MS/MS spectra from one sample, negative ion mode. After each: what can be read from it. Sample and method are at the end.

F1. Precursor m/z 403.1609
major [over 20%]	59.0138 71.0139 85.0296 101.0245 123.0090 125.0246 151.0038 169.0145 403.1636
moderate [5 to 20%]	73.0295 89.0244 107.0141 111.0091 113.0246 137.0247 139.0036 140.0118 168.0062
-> Ion formula C18H27O10-; adduct and structure open. Collision energy 27.5.
Peak assignments: m/z 403.1636 C18H27O10- precursor; m/z 169.0145 C7H5O5-; m/z 168.0062 C7H4O5-•; m/z 137.0247 C7H5O3-; m/z 125.0246 C6H5O3-; m/z 113.0246 C5H5O3-; m/z 111.0091 C5H3O3-; m/z 101.0245 C4H5O3-; m/z 89.0244 C3H5O3-; m/z 85.0296 C4H5O2-; m/z 73.0295 C3H5O2-; m/z 71.0139 C3H3O2-; m/z 59.0138 C2H3O2-

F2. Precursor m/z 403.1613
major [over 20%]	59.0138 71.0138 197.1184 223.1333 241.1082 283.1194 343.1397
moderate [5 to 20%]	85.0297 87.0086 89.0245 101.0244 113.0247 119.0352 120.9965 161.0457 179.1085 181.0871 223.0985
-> Ion formula C18H27O10-; adduct and structure open. Collision energy 27.5.
Peak assignments: m/z 343.1397 C16H23O8- (loss of C2H4O2); m/z 283.1194 C14H19O6-; m/z 241.1082 C12H17O5-; m/z 223.1333 C13H19O3-; m/z 223.0985 C12H15O4-; m/z 197.1184 C11H17O3-; m/z 181.0871 C10H13O3-; m/z 179.1085 C11H15O2-; m/z 161.0457 C6H9O5-; m/z 119.0352 C4H7O4-; m/z 113.0247 C5H5O3-; m/z 101.0244 C4H5O3-; m/z 89.0245 C3H5O3-; m/z 87.0086 C3H3O3-; m/z 85.0297 C4H5O2-; m/z 71.0138 C3H3O2-; m/z 59.0138 C2H3O2-

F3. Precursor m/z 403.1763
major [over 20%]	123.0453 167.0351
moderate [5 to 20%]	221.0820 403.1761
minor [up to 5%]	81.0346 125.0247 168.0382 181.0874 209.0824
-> C22H27O7-; most likely C22H28O7 as [M-H]-. No structure assigned. Collision energy 27.5.
Peak assignments: m/z 403.1761 C22H27O7- precursor; m/z 221.0820 C12H13O4-; m/z 167.0351 C8H7O4-; m/z 123.0453 C7H7O2-; m/z 81.0346 C5H5O-
Ranked candidates for C22H28O7 [M-H]-: 8% CC(=O)c1c(O)cc(O)c(C(C2=C(O)C(C)(C)C(=O)C(C)(C)C2=O)C(C)C)c1O (in silico); 4% CCCC(C1=C(O)C(C)(C)C(=O)C(C)(C)C1=O)c1c(O)cc(O)c(C(C)=O)c1O (in silico); 88% none of these

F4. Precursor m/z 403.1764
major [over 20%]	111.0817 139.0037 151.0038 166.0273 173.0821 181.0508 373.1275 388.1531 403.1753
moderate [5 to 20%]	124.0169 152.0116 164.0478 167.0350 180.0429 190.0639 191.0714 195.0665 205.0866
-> C22H27O7-; most likely C22H28O7 as [M-H]-. No structure assigned. Collision energy 27.5.
Peak assignments: m/z 403.1753 C22H27O7- precursor; m/z 388.1531 C21H24O7-•; m/z 205.0866 C12H13O3-; m/z 195.0665 C10H11O4-; m/z 191.0714 C11H11O3-; m/z 190.0639 C11H10O3-•; m/z 181.0508 C9H9O4-; m/z 180.0429 C9H8O4-•; m/z 173.0821 C8H13O4-; m/z 167.0350 C8H7O4-; m/z 166.0273 C8H6O4-•; m/z 152.0116 C7H4O4-•; m/z 111.0817 C7H11O-

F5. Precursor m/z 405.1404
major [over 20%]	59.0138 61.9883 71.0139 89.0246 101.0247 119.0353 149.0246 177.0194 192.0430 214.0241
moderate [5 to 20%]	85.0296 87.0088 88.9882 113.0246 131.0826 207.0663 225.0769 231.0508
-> Ion formula C17H25O11-; adduct and structure open. Collision energy 27.5.
Peak assignments: m/z 231.0508 C9H11O7-; m/z 225.0769 C11H13O5-; m/z 207.0663 C11H11O4-; m/z 192.0430 C10H8O4-•; m/z 177.0194 C9H5O4-; m/z 149.0246 C8H5O3-; m/z 119.0353 C4H7O4-; m/z 113.0246 C5H5O3-; m/z 101.0247 C4H5O3-; m/z 89.0246 C3H5O3-; m/z 88.9882 C2HO4-; m/z 87.0088 C3H3O3-; m/z 85.0296 C4H5O2-; m/z 71.0139 C3H3O2-; m/z 59.0138 C2H3O2-

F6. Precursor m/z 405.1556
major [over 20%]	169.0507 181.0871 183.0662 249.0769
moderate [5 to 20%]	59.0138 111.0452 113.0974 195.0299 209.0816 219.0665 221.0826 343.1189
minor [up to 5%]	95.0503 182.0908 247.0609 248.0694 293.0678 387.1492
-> C21H25O8-; most likely C21H26O8 as [M-H]-. No structure assigned. Collision energy 27.5.
Peak assignments: m/z 343.1189 C19H19O6- (loss of C2H6O2); m/z 293.0678 C14H13O7-; m/z 249.0769 C13H13O5-; m/z 247.0609 C13H11O5-; m/z 221.0826 C12H13O4-; m/z 219.0665 C12H11O4-; m/z 209.0816 C11H13O4-; m/z 195.0299 C9H7O5-; m/z 183.0662 C9H11O4-; m/z 181.0871 C10H13O3-; m/z 169.0507 C8H9O4-; m/z 113.0974 C7H13O-; m/z 111.0452 C6H7O2-; m/z 95.0503 C6H7O-; m/z 59.0138 C2H3O2-

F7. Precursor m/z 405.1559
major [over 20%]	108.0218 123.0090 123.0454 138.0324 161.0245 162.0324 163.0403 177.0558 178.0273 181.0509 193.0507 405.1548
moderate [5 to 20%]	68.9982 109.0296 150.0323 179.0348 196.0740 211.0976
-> C21H25O8-; most likely C21H26O8 as [M-H]-. No structure assigned. Collision energy 27.5.
Peak assignments: m/z 405.1548 C21H25O8- precursor; m/z 211.0976 C11H15O4-; m/z 196.0740 C10H12O4-•; m/z 193.0507 C10H9O4-; m/z 181.0509 C9H9O4-; m/z 179.0348 C9H7O4-; m/z 178.0273 C9H6O4-•; m/z 177.0558 C10H9O3-; m/z 163.0403 C9H7O3-; m/z 162.0324 C9H6O3-•; m/z 161.0245 C9H5O3-; m/z 150.0323 C8H6O3-•; m/z 138.0324 C7H6O3-•; m/z 123.0454 C7H7O2-; m/z 109.0296 C6H5O2-; m/z 108.0218 C6H4O2-•; m/z 68.9982 C3HO2-
Ranked candidates for C21H26O8 [M-H]-: 17% COc1cc(C(=O)C(CO)Oc2c(OC)cc(CCCO)cc2OC)ccc1O (in silico); 83% none of these

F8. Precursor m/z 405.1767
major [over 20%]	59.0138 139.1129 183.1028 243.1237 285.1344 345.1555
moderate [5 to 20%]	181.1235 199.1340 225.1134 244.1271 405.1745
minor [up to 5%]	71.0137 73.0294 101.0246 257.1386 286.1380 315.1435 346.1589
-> Ion formula C18H29O10-; adduct and structure open. Collision energy 27.5.
Peak assignments: m/z 405.1745 C18H29O10- precursor; m/z 345.1555 C16H25O8- (loss of C2H4O2); m/z 285.1344 C14H21O6-; m/z 243.1237 C12H19O5-; m/z 225.1134 C12H17O4-; m/z 199.1340 C11H19O3-; m/z 183.1028 C10H15O3-; m/z 181.1235 C11H17O2-; m/z 139.1129 C9H15O-; m/z 101.0246 C4H5O3-; m/z 59.0138 C2H3O2-

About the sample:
Study organism: Callistemon rigidus
Acquired on: Q Exactive
Dataset: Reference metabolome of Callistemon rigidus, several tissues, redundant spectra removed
